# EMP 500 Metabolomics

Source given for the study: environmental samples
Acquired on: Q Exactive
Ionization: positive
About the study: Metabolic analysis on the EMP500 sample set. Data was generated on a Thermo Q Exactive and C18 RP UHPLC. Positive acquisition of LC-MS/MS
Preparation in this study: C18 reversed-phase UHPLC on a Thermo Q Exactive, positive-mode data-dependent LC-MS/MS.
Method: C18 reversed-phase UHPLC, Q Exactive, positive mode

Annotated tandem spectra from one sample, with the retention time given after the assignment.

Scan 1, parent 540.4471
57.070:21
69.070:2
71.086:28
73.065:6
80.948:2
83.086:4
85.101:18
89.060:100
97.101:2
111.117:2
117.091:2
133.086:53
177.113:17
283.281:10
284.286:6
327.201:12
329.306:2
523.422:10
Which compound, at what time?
C28H62NO8+; most likely C28H58O8 as [M+NH4]+. No structure assigned. Likely class: Organooxygen compounds. Confidence 0.96. It comes off at 5.4 min.
Candidates for C28H58O8 [M+NH4]+, with the chance of each: CCCCCCCCCCCCCCOCCOCCOCCOCCOCCOCCOCCO 48% | other 52%
Annotated peaks: m/z 57.070 C4H9+ | m/z 71.086 C5H11+ | m/z 73.065 C4H9O+ | m/z 83.086 C6H11+ | m/z 85.101 C6H13+ | m/z 327.201 C14H31O8+ | m/z 523.422 C28H59O8+ (loss of NH3)

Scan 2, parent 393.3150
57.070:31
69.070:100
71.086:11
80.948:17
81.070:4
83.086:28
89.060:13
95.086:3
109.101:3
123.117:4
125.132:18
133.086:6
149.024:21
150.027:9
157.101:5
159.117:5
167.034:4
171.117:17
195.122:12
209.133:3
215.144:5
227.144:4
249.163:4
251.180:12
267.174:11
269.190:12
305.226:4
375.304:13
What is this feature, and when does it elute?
Ion formula C28H41O+; adduct and structure open. Likely class: Steroids and steroid derivatives. Confidence 0.93. It comes off at 5.0 min.
Annotated peaks: m/z 57.070 C4H9+ | m/z 69.070 C5H9+ | m/z 71.086 C5H11+ | m/z 83.086 C6H11+ | m/z 125.132 C9H17+ | m/z 157.101 C12H13+ | m/z 159.117 C12H15+ | m/z 171.117 C13H15+ | m/z 215.144 C15H19O+ (loss of C13H22) | m/z 227.144 C16H19O+ (loss of C12H22) | m/z 249.163 C19H21+ (loss of C9H20O) | m/z 251.180 C19H23+ (loss of C9H18O) | m/z 267.174 C19H23O+ (loss of C9H18) | m/z 269.190 C19H25O+ (loss of C9H16) | m/z 305.226 C23H29+ (loss of C5H12O) | m/z 375.304 C28H39+ (loss of H2O)

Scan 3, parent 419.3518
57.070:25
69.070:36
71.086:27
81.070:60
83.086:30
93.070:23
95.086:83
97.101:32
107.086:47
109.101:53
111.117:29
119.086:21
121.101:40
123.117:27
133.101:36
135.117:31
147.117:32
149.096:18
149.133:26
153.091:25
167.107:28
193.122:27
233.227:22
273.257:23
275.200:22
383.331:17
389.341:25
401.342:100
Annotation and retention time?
C27H47O3+; most likely C27H46O3 as [M+H]+. No structure assigned. Confidence 0.84. It comes off at 5.6 min.
Candidates for C27H46O3 [M+H]+, with the chance of each: CC(C)CCCC(C)C1CCC2C3CCC4(O)C(O)C(=O)CCC4(C)C3CCC12C 5% | CC(C)CCCC(C)C1CCC2C3COC(=O)C4CC(O)CCC4(C)C3CCC12C 4% | CC(C)CCCC(C)C1CCC2C3CC=C(CC(=O)O)C(C)(CCO)C3CCC12C 3% | other 88%
Annotated peaks: m/z 57.070 C4H9+ | m/z 69.070 C5H9+ | m/z 71.086 C5H11+ | m/z 81.070 C6H9+ | m/z 83.086 C6H11+ | m/z 93.070 C7H9+ | m/z 95.086 C7H11+ | m/z 97.101 C7H13+ | m/z 107.086 C8H11+ | m/z 109.101 C8H13+ | m/z 111.117 C8H15+ | m/z 119.086 C9H11+ | m/z 121.101 C9H13+ | m/z 123.117 C9H15+ | m/z 133.101 C10H13+ | m/z 135.117 C10H15+ | m/z 147.117 C11H15+ | m/z 149.096 C10H13O+ | m/z 149.133 C11H17+ | m/z 153.091 C9H13O2+ | m/z 167.107 C10H15O2+ | m/z 193.122 C12H17O2+ | m/z 233.227 C17H29+ (loss of C10H18O3) | m/z 273.257 C20H33+ (loss of C7H14O3) | m/z 275.200 C18H27O2+ (loss of C9H20O) | m/z 383.331 C27H43O+ (loss of 2 H2O) | m/z 389.341 C26H45O2+ (loss of CH2O) | m/z 401.342 C27H45O2+ (loss of H2O)

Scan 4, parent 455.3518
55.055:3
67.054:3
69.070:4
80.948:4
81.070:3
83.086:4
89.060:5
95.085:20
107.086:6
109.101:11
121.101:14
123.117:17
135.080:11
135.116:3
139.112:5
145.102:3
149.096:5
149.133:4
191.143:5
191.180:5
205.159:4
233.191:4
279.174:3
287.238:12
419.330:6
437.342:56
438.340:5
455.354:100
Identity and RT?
Ion formula C30H47O3+; adduct and structure open. Confidence 1.00. It comes off at 5.2 min.
Annotated peaks: m/z 55.055 C4H7+ | m/z 67.054 C5H7+ | m/z 69.070 C5H9+ | m/z 81.070 C6H9+ | m/z 83.086 C6H11+ | m/z 95.085 C7H11+ | m/z 107.086 C8H11+ | m/z 109.101 C8H13+ | m/z 121.101 C9H13+ | m/z 123.117 C9H15+ | m/z 135.080 C9H11O+ | m/z 135.116 C10H15+ | m/z 139.112 C9H15O+ | m/z 145.102 C11H13+ | m/z 149.096 C10H13O+ | m/z 149.133 C11H17+ | m/z 191.143 C13H19O+ | m/z 191.180 C14H23+ | m/z 205.159 C14H21O+ | m/z 233.191 C16H25O+ | m/z 287.238 C20H31O+ (loss of C10H16O2) | m/z 419.330 C30H43O+ (loss of 2 H2O) | m/z 437.342 C30H45O2+ (loss of H2O) | m/z 455.354 precursor

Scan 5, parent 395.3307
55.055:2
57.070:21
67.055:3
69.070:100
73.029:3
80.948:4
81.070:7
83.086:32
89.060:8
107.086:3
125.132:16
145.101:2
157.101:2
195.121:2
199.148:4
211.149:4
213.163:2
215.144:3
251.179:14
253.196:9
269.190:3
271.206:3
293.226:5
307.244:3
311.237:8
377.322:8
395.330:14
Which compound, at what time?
Ion formula C28H43O+; adduct and structure open. Likely class: Steroids and steroid derivatives. Confidence 1.00. It comes off at 5.9 min.
Annotated peaks: m/z 57.070 C4H9+ | m/z 69.070 C5H9+ | m/z 81.070 C6H9+ | m/z 83.086 C6H11+ | m/z 125.132 C9H17+ | m/z 251.179 C19H23+ (loss of C9H20O) | m/z 253.196 C19H25+ (loss of C9H18O) | m/z 293.226 C22H29+ (loss of C6H14O) | m/z 311.237 C22H31O+ (loss of C6H12) | m/z 377.322 C28H41+ (loss of H2O) | m/z 395.330 precursor

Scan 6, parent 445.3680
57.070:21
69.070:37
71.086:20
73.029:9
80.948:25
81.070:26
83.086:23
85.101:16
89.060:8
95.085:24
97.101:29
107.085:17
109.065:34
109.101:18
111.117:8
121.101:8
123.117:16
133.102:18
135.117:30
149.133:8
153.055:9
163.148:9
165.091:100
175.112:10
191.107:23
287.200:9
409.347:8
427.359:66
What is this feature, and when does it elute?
Best ion formula, uncertain: C29H49O3+. Confidence 0.90. It comes off at 5.6 min.
Annotated peaks: m/z 57.070 C4H9+ | m/z 69.070 C5H9+ | m/z 71.086 C5H11+ | m/z 73.029 C3H5O2+ | m/z 81.070 C6H9+ | m/z 83.086 C6H11+ | m/z 85.101 C6H13+ | m/z 95.085 C7H11+ | m/z 97.101 C7H13+ | m/z 107.085 C8H11+ | m/z 109.065 C7H9O+ | m/z 109.101 C8H13+ | m/z 111.117 C8H15+ | m/z 121.101 C9H13+ | m/z 123.117 C9H15+ | m/z 133.102 C10H13+ | m/z 135.117 C10H15+ | m/z 149.133 C11H17+ | m/z 153.055 C8H9O3+ | m/z 163.148 C12H19+ | m/z 165.091 C10H13O2+ | m/z 175.112 C12H15O+ | m/z 191.107 C12H15O2+ | m/z 287.200 C19H27O2+ (loss of C10H22O) | m/z 409.347 C29H45O+ (loss of 2 H2O) | m/z 427.359 C29H47O2+ (loss of H2O)

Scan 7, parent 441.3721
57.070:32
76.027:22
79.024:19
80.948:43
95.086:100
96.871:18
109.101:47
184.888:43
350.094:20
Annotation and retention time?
Ion formula C30H49O2+; adduct and structure open. Confidence 0.91. It comes off at 5.9 min.
Candidates for C30H50O3 [M+H-H2O]+, with the chance of each: ocotillone, CC(C)(O)C1CCC(C)(C2CCC3(C)C2CCC2C4(C)CCC(=O)C(C)(C)C4CCC23C)O1 19% | other 81%
Annotated peaks: m/z 57.070 C4H9+ | m/z 95.086 C7H11+ | m/z 109.101 C8H13+

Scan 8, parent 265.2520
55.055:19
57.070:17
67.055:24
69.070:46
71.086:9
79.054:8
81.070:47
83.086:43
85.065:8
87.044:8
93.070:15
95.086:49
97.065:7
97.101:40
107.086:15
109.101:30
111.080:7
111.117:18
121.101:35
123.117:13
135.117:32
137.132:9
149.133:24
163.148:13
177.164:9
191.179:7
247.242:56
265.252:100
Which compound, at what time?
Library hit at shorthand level: FA 18:1 | C18H34O2 | [M+H-H2O]+. Class: fatty acid. It comes off at 4.8 min.
Annotated peaks: m/z 55.055 C4H7+ | m/z 57.070 C4H9+ | m/z 67.055 C5H7+ (loss of C13H26O) | m/z 69.070 C5H9+ (loss of C13H24O) | m/z 71.086 C5H11+ (loss of C13H22O) | m/z 79.054 C6H7+ (loss of C12H26O) | m/z 81.070 C6H9+ (loss of C12H24O) | m/z 83.086 C6H11+ (loss of C12H22O) | m/z 85.065 C5H9O+ (loss of C13H24) | m/z 93.070 C7H9+ (loss of C11H24O) | m/z 95.086 C7H11+ (loss of C11H22O) | m/z 97.065 C6H9O+ (loss of C12H24) | m/z 97.101 C7H13+ (loss of C11H20O) | m/z 107.086 C8H11+ (loss of C10H22O) | m/z 109.101 C8H13+ (loss of C10H20O) | m/z 111.080 C7H11O+ (loss of C11H22) | m/z 111.117 C8H15+ (loss of C10H18O) | m/z 121.101 C9H13+ (loss of C9H20O) | m/z 123.117 C9H15+ (loss of C9H18O) | m/z 135.117 C10H15+ (loss of C8H18O) | m/z 137.132 C10H17+ (loss of C8H16O) | m/z 149.133 C11H17+ (loss of C7H16O) | m/z 163.148 C12H19+ (loss of C6H14O) | m/z 177.164 C13H21+ (loss of C5H12O) | m/z 191.179 C14H23+ (loss of C4H10O) | m/z 247.242 C18H31+ (loss of H2O) | m/z 265.252 precursor

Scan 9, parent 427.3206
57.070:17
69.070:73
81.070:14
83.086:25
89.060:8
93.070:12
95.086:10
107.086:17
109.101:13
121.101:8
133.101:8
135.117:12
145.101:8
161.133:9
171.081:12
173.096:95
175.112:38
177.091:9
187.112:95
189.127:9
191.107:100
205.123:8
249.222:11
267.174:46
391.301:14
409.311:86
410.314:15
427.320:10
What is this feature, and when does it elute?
Ion formula C28H43O3+; adduct and structure open. Confidence 1.00. It comes off at 5.0 min.
Annotated peaks: m/z 57.070 C4H9+ | m/z 69.070 C5H9+ | m/z 81.070 C6H9+ | m/z 83.086 C6H11+ | m/z 93.070 C7H9+ | m/z 95.086 C7H11+ | m/z 107.086 C8H11+ | m/z 109.101 C8H13+ | m/z 121.101 C9H13+ | m/z 133.101 C10H13+ | m/z 135.117 C10H15+ | m/z 145.101 C11H13+ | m/z 161.133 C12H17+ | m/z 171.081 C12H11O+ | m/z 173.096 C12H13O+ | m/z 175.112 C12H15O+ | m/z 177.091 C11H13O2+ | m/z 187.112 C13H15O+ | m/z 189.127 C13H17O+ | m/z 191.107 C12H15O2+ | m/z 205.123 C13H17O2+ | m/z 249.222 C17H29O+ (loss of C11H14O2) | m/z 267.174 C19H23O+ (loss of C9H20O2) | m/z 391.301 C28H39O+ (loss of 2 H2O) | m/z 409.311 C28H41O2+ (loss of H2O) | m/z 427.320 precursor

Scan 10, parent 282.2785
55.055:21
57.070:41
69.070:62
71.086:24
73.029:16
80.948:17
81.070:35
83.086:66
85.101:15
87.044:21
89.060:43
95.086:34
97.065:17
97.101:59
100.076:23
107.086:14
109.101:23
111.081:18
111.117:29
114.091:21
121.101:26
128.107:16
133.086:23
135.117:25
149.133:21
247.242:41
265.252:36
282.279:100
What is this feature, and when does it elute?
Ion formula C18H36NO+; adduct and structure open. Likely class: Fatty Acyls. Possibly formed in the source. Confidence 1.00. It comes off at 5.3 min.
Annotated peaks: m/z 55.055 C4H7+ | m/z 57.070 C4H9+ | m/z 69.070 C5H9+ | m/z 71.086 C5H11+ | m/z 81.070 C6H9+ | m/z 83.086 C6H11+ (loss of C12H25NO) | m/z 85.101 C6H13+ (loss of C12H23NO) | m/z 95.086 C7H11+ (loss of C11H25NO) | m/z 97.065 C6H9O+ (loss of C12H27N) | m/z 97.101 C7H13+ (loss of C11H23NO) | m/z 100.076 C5H10NO+ (loss of C13H26) | m/z 107.086 C8H11+ (loss of C10H25NO) | m/z 109.101 C8H13+ (loss of C10H23NO) | m/z 111.081 C7H11O+ (loss of C11H25N) | m/z 111.117 C8H15+ (loss of C10H21NO) | m/z 114.091 C6H12NO+ (loss of C12H24) | m/z 121.101 C9H13+ (loss of C9H23NO) | m/z 128.107 C7H14NO+ (loss of C11H22) | m/z 135.117 C10H15+ (loss of C8H21NO) | m/z 149.133 C11H17+ (loss of C7H19NO) | m/z 247.242 C18H31+ (loss of H2O + NH3) | m/z 265.252 C18H33O+ (loss of NH3) | m/z 282.279 precursor

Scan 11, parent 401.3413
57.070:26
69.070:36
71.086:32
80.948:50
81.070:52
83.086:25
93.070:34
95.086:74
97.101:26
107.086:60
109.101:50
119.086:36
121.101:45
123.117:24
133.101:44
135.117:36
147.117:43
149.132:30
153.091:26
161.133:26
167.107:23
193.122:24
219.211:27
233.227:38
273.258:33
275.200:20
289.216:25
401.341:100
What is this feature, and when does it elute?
Ion formula C27H45O2+; adduct and structure open. Confidence 1.00. It comes off at 5.6 min.
Candidates for C27H44O2 [M+H]+, with the chance of each: alfacalcidol, C=C1C(=CC=C2CCCC3(C)C2CCC3C(C)CCCC(C)C)CC(O)CC1O 31% | CC(C)CCCC(C)C1CCC2C3C(C)C=C4OC(=O)CCC4(C)C3CCC12C 4% | other 65%
Annotated peaks: m/z 57.070 C4H9+ | m/z 69.070 C5H9+ | m/z 71.086 C5H11+ | m/z 81.070 C6H9+ | m/z 83.086 C6H11+ | m/z 93.070 C7H9+ | m/z 95.086 C7H11+ | m/z 97.101 C7H13+ | m/z 107.086 C8H11+ | m/z 109.101 C8H13+ | m/z 119.086 C9H11+ | m/z 121.101 C9H13+ | m/z 123.117 C9H15+ | m/z 133.101 C10H13+ | m/z 135.117 C10H15+ | m/z 147.117 C11H15+ | m/z 149.132 C11H17+ | m/z 153.091 C9H13O2+ | m/z 161.133 C12H17+ | m/z 167.107 C10H15O2+ | m/z 193.122 C12H17O2+ | m/z 219.211 C16H27+ (loss of C11H18O2) | m/z 233.227 C17H29+ (loss of C10H16O2) | m/z 273.258 C20H33+ (loss of C7H12O2) | m/z 275.200 C18H27O2+ (loss of C9H18) | m/z 289.216 C19H29O2+ (loss of C8H16) | m/z 401.341 precursor

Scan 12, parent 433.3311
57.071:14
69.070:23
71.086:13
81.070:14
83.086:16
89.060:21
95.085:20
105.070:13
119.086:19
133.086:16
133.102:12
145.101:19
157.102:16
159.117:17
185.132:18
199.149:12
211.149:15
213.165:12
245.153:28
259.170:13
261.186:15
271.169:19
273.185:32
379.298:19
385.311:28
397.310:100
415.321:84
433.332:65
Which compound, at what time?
Ion formula C27H45O4+; adduct and structure open. Confidence 0.98. It comes off at 4.9 min.
Annotated peaks: m/z 57.071 C4H9+ | m/z 69.070 C5H9+ | m/z 71.086 C5H11+ | m/z 81.070 C6H9+ | m/z 83.086 C6H11+ | m/z 95.085 C7H11+ | m/z 105.070 C8H9+ | m/z 119.086 C9H11+ | m/z 133.102 C10H13+ | m/z 145.101 C11H13+ | m/z 157.102 C12H13+ | m/z 159.117 C12H15+ | m/z 185.132 C14H17+ | m/z 199.149 C15H19+ | m/z 211.149 C16H19+ | m/z 213.165 C16H21+ | m/z 245.153 C16H21O2+ (loss of C11H24O2) | m/z 259.170 C17H23O2+ (loss of C10H22O2) | m/z 261.186 C17H25O2+ (loss of C10H20O2) | m/z 273.185 C18H25O2+ (loss of C9H20O2) | m/z 379.298 C27H39O+ (loss of 3 H2O) | m/z 385.311 C26H41O2+ (loss of CH4O2) | m/z 397.310 C27H41O2+ (loss of 2 H2O) | m/z 415.321 C27H43O3+ (loss of H2O) | m/z 433.332 precursor

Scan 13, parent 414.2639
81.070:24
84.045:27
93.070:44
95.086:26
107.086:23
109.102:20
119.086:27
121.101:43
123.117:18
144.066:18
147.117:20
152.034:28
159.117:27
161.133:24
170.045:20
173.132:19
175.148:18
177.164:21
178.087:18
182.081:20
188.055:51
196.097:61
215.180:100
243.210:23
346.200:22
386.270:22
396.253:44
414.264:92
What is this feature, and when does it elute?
C25H36NO4+; most likely C25H35NO4 as [M+H]+. No structure assigned. Confidence 0.95. It comes off at 5.1 min.
Candidates for C25H35NO4 [M+H]+, with the chance of each: Phomasetin, CC=CC=CC1C(C)=CC2CC(C)CCC2C1(C)C(O)=C1C(=O)C(CO)N(C)C1=O 48% | Coniosetin, CC=CC=CC1C(C)=CC2CC(C)CCC2C1(C)C(O)=C1C(=O)C(C(C)O)N=C1O 16% | other 36%
Annotated peaks: m/z 81.070 C6H9+ | m/z 84.045 C4H6NO+ | m/z 93.070 C7H9+ | m/z 95.086 C7H11+ | m/z 107.086 C8H11+ | m/z 109.102 C8H13+ | m/z 119.086 C9H11+ | m/z 121.101 C9H13+ | m/z 123.117 C9H15+ | m/z 144.066 C6H10NO3+ | m/z 147.117 C11H15+ | m/z 152.034 C7H6NO3+ | m/z 159.117 C12H15+ | m/z 161.133 C12H17+ | m/z 170.045 C7H8NO4+ | m/z 173.132 C13H17+ | m/z 175.148 C13H19+ | m/z 177.164 C13H21+ | m/z 178.087 C10H12NO2+ | m/z 182.081 C9H12NO3+ | m/z 196.097 C10H14NO3+ | m/z 215.180 C16H23+ (loss of C9H13NO4) | m/z 243.210 C18H27+ (loss of C7H9NO4) | m/z 346.200 C20H28NO4+ (loss of C5H8) | m/z 386.270 C24H36NO3+ (loss of CO) | m/z 396.253 C25H34NO3+ (loss of H2O) | m/z 414.264 precursor

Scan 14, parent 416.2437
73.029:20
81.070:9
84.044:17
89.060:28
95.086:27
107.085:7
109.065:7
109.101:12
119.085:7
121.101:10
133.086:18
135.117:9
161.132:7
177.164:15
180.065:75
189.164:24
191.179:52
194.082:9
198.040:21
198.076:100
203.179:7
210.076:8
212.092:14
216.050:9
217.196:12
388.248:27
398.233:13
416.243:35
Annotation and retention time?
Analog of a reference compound (CC=CC1C(C)=CC2CCC(C)CC2C1(C)C(=O)c1c(O)c(CO)n(C)c1O); mass difference +27.9949, +CO. So [M+H]+ of C24H33NO5. The formula is firmer than the structure. It comes off at 4.9 min.
Annotated peaks: m/z 81.070 C6H9+ | m/z 84.044 C4H6NO+ | m/z 95.086 C7H11+ | m/z 107.085 C8H11+ | m/z 109.065 C7H9O+ | m/z 109.101 C8H13+ | m/z 119.085 C9H11+ | m/z 121.101 C9H13+ | m/z 135.117 C10H15+ | m/z 161.132 C12H17+ | m/z 177.164 C13H21+ | m/z 180.065 C9H10NO3+ | m/z 189.164 C14H21+ | m/z 191.179 C14H23+ | m/z 198.040 C8H8NO5+ | m/z 198.076 C9H12NO4+ | m/z 203.179 C15H23+ | m/z 212.092 C10H14NO4+ | m/z 217.196 C16H25+ (loss of C8H9NO5) | m/z 388.248 C23H34NO4+ (loss of CO) | m/z 398.233 C24H32NO4+ (loss of H2O) | m/z 416.243 precursor

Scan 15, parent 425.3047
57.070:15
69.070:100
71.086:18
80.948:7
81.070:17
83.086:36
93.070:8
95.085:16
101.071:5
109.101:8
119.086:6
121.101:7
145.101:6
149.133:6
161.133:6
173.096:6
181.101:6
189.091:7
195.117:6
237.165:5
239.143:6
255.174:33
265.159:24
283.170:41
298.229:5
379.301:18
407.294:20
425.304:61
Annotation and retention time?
Ion formula C28H41O3+; adduct and structure open. Likely class: Steroids and steroid derivatives. Confidence 1.00. It comes off at 4.8 min.
Annotated peaks: m/z 57.070 C4H9+ | m/z 69.070 C5H9+ | m/z 71.086 C5H11+ | m/z 81.070 C6H9+ | m/z 83.086 C6H11+ | m/z 93.070 C7H9+ | m/z 95.085 C7H11+ | m/z 109.101 C8H13+ | m/z 119.086 C9H11+ | m/z 121.101 C9H13+ | m/z 145.101 C11H13+ | m/z 149.133 C11H17+ | m/z 161.133 C12H17+ | m/z 173.096 C12H13O+ | m/z 181.101 C14H13+ | m/z 189.091 C12H13O2+ | m/z 195.117 C15H15+ | m/z 237.165 C18H21+ (loss of C10H20O3) | m/z 239.143 C17H19O+ (loss of C11H22O2) | m/z 255.174 C18H23O+ (loss of C10H18O2) | m/z 265.159 C19H21O+ (loss of C9H20O2) | m/z 283.170 C19H23O2+ (loss of C9H18O) | m/z 379.301 C27H39O+ (loss of CH2O2) | m/z 407.294 C28H39O2+ (loss of H2O) | m/z 425.304 precursor

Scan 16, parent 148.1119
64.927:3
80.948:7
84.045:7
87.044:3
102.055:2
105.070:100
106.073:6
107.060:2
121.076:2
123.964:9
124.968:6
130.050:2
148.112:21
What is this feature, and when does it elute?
Ion formula C10H14N+; adduct and structure open. Confidence 0.99. It comes off at 5.7 min.
Annotated peaks: m/z 105.070 C8H9+ (loss of C2H5N) | m/z 148.112 precursor

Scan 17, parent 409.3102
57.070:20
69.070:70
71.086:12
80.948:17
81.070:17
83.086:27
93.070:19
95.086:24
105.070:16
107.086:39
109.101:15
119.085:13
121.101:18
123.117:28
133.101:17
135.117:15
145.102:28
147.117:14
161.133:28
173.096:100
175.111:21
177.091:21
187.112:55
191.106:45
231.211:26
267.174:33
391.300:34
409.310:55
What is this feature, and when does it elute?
Ion formula C28H41O2+; adduct and structure open. Likely class: Steroids and steroid derivatives. Confidence 1.00. It comes off at 5.0 min.
Annotated peaks: m/z 57.070 C4H9+ | m/z 69.070 C5H9+ | m/z 71.086 C5H11+ | m/z 81.070 C6H9+ | m/z 83.086 C6H11+ | m/z 93.070 C7H9+ | m/z 95.086 C7H11+ | m/z 105.070 C8H9+ | m/z 107.086 C8H11+ | m/z 109.101 C8H13+ | m/z 119.085 C9H11+ | m/z 121.101 C9H13+ | m/z 123.117 C9H15+ | m/z 133.101 C10H13+ | m/z 135.117 C10H15+ | m/z 145.102 C11H13+ | m/z 147.117 C11H15+ | m/z 161.133 C12H17+ | m/z 173.096 C12H13O+ | m/z 175.111 C12H15O+ | m/z 177.091 C11H13O2+ | m/z 187.112 C13H15O+ | m/z 191.106 C12H15O2+ | m/z 231.211 C17H27+ (loss of C11H14O2) | m/z 267.174 C19H23O+ (loss of C9H18O) | m/z 391.300 C28H39O+ (loss of H2O) | m/z 409.310 precursor
